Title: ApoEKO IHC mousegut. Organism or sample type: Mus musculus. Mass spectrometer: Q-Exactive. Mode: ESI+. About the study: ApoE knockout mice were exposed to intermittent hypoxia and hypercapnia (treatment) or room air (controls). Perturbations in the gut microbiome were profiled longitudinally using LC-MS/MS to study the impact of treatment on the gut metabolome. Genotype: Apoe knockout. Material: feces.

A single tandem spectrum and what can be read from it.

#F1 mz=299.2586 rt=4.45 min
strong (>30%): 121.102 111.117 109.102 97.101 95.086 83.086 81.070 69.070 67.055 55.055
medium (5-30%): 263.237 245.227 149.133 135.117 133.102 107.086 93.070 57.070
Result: Ion formula C18H35O3+; adduct and structure open.
Fragment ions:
- 55.055: C4H7+
- 57.070: C4H9+
- 67.055: C5H7+
- 69.070: C5H9+
- 81.070: C6H9+
- 83.086: C6H11+
- 93.070: C7H9+
- 95.086: C7H11+
- 97.101: C7H13+
- 107.086: C8H11+
- 109.102: C8H13+
- 111.117: C8H15+
- 121.102: C9H13+
- 133.102: C10H13+
- 135.117: C10H15+
- 149.133: C11H17+
- 245.227: C18H29+ (3 H2O lost)
- 263.237: C18H31O+ (2 H2O lost)
